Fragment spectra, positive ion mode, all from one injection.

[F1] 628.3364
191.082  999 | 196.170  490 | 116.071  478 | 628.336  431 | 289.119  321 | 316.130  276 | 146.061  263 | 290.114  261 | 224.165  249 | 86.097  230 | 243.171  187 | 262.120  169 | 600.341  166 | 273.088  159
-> Fragments: 289.119 C15H17N2O4+, 196.170 C12H22NO+, 191.082 C10H11N2O2+, 116.071 C5H10NO2+. C32H46N5O8+; most likely C32H45N5O8 as [M+H]+. No structure assigned. Class: Peptidomimetics. Retention 339 s.

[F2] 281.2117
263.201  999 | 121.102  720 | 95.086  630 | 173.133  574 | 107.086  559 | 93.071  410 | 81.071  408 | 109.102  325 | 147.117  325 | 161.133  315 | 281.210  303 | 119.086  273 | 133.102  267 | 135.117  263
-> Assigned ions: 263.201 C17H27O2+, 121.102 C9H13+. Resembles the [M+H-2H2O]+ spectrum of FA 18:2;O3 (m/z 293.2111); the precursor differs by -C. 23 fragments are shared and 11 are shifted. Ion formula C17H29O3+. The scaffold is a hypothesis. Retention 342 s.

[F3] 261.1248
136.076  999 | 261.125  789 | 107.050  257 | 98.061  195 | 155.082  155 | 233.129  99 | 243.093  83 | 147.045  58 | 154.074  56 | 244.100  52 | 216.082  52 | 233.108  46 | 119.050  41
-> Diagnostic: 136.076 tyrosine immonium, 107.050 hydroxybenzyl. [M+H]+ of C14H16N2O3. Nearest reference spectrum cyclo(tyrosyl-prolyl), O=C1C(Cc2ccc(O)cc2)N=C(O)C2CCCN12; the fit is partial, so an isomer is as likely. (Organic acids and derivatives / Carboxylic acids and derivatives). Retention 344 s.

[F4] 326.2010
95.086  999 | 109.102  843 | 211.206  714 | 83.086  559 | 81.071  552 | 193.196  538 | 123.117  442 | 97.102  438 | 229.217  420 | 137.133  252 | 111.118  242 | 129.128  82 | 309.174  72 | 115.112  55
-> C14H32NO5S+; most likely C14H28O5S as [M+NH4]+. No structure assigned. Class: Organic sulfuric acids and derivatives. Retention 347 s.
Ranked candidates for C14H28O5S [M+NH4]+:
39% 13-oxotetradecyl hydrogen sulfate, CC(=O)CCCCCCCCCCCCOS(=O)(=O)O
61% something else

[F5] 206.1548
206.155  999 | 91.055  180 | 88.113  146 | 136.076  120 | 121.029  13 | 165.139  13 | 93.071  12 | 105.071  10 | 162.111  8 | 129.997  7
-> Composition C13H20NO+; not identified further. Class: Benzene and substituted derivatives. Retention 349 s.

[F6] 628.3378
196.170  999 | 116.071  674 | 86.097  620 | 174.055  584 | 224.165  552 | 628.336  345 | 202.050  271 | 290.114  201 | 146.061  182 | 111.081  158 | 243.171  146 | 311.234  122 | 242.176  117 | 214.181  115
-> Peaks explained: 196.170 C12H22NO+, 174.055 C10H8NO2+, 116.071 C5H10NO2+, 86.097 C5H12N+. C32H46N5O8+; most likely C32H45N5O8 as [M+H]+. No structure assigned. Class: Peptidomimetics. Retention 350 s.

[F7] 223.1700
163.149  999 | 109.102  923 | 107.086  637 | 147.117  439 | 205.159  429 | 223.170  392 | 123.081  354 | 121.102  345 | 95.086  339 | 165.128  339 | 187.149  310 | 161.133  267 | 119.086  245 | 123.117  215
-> Composition C14H23O2+; not identified further. Retention 351 s.

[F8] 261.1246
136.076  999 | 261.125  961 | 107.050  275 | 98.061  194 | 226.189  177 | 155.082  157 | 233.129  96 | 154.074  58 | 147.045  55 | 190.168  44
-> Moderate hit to cyclo(tyrosyl-prolyl), O=C1C(Cc2ccc(O)cc2)N=C(O)C2CCCN12; C14H16N2O3 as [M+H]+. The formula is firmer than the structure. Belongs to Organic acids and derivatives > Carboxylic acids and derivatives. Retention 352 s.

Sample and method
Organisms in the study include: Epicoccum, Bacillus
MS platform: Q Exactive
Preparation in this study: Crude extracts of 1 L cultures grown for 1 week; analysed on a Q Exactive mass spectrometer.
This injection: time: 1 week; material: crude extract of culture
Study: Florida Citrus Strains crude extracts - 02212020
